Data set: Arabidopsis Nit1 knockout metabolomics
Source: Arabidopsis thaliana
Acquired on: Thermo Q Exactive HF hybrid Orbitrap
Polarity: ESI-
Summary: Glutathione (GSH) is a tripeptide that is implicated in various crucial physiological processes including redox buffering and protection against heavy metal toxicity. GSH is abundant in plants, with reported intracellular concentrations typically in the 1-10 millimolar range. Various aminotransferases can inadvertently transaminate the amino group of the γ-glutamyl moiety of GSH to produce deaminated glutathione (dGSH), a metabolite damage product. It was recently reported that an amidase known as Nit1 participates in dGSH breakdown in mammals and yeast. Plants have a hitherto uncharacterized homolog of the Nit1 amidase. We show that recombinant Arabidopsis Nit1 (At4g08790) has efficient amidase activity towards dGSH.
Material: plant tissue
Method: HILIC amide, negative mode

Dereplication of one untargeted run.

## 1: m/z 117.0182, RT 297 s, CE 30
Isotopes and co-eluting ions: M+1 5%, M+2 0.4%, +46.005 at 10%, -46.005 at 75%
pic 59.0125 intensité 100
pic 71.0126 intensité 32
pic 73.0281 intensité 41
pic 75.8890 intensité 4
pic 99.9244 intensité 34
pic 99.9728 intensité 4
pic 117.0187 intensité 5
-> Ion formula C4H5O4-; adduct and structure open. (p = 0.98).
Peak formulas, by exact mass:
- 59.0125: C2H3O2- (loss of C2H2O2)
- 71.0126: C3H3O2- (loss of CH2O2)
- 73.0281: C3H5O2- (loss of CO2)
- 117.0187: C4H5O4- (precursor)

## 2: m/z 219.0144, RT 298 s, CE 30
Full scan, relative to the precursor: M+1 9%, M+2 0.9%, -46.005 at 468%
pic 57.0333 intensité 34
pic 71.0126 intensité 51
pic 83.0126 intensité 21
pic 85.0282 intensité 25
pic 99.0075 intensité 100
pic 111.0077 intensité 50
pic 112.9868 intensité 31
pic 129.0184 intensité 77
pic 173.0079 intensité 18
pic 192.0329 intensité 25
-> Ion formula C7H7O8-; adduct and structure open. (p = 0.99).
Peak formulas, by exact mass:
- 57.0333: C3H5O- (loss of C4H2O7)
- 71.0126: C3H3O2- (loss of C4H4O6)
- 83.0126: C4H3O2- (loss of C3H4O6)
- 85.0282: C4H5O2- (loss of C3H2O6)
- 99.0075: C4H3O3- (loss of C3H4O5)
- 111.0077: C5H3O3- (loss of C2H4O5)
- 112.9868: C4HO4- (loss of C3H6O4)
- 129.0184: C5H5O4- (loss of C2H2O4)
- 173.0079: C6H5O6- (loss of CH2O2)

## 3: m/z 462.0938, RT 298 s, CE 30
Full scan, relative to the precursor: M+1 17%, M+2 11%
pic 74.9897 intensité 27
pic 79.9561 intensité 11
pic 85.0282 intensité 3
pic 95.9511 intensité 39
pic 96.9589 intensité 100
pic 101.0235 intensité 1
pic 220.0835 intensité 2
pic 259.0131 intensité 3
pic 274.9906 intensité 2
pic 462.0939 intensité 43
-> [M-H]-, C15H29NO9S3, O1C(CO)C(O)C(O)C(O)C1SC(CCCCCCCSC)=NOS(=O)(=O)O, 7-methylthioheptyl glucosinolate [level 2]. Compound class: Organic oxygen compounds > Organooxygen compounds.
Peak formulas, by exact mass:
- 74.9897: C2H3OS-
- 85.0282: C4H5O2-
- 96.9589: HO4S- hydrogen sulfate
- 101.0235: C4H5O3-
- 259.0131: C7H15O4S3-
- 462.0939: C15H28NO9S3- (precursor)

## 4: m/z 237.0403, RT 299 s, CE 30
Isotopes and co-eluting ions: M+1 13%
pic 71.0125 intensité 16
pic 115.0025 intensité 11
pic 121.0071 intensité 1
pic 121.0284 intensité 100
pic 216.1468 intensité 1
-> Ion formula C11H9O6-; adduct and structure open. Class: Benzene and substituted derivatives. (p = 1.00).
Peak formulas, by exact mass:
- 71.0125: C3H3O2- (loss of C8H6O4)
- 115.0025: C4H3O4- (loss of C7H6O2)
- 121.0284: C7H5O2- (loss of C4H4O4)

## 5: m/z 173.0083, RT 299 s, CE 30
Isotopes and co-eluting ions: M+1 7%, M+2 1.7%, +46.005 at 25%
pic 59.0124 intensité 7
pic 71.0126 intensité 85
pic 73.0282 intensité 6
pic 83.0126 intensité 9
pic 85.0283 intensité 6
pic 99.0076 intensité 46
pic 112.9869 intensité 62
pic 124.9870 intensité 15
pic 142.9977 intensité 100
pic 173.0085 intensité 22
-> Level 2: Dehydroascorbic acid | C6H6O6 | [M-H]- | C1(=O)OC(C(O)CO)C(=O)C1=O. Compound class: Organoheterocyclic compounds > Lactones. May be an in-source fragment of 2.
Peak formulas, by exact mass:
- 59.0124: C2H3O2- acetate or sugar cross-ring ion
- 71.0126: C3H3O2- (loss of C3H2O4)
- 73.0282: C3H5O2- (loss of C3O4)
- 83.0126: C4H3O2- (loss of C2H2O4)
- 85.0283: C4H5O2- (loss of C2O4)
- 99.0076: C4H3O3- (loss of C2H2O3)
- 112.9869: C4HO4- from *C1OC(=O)C(=O)C1=O
- 142.9977: C5H3O5- (loss of CH2O)
- 173.0085: C6H5O6- (precursor)
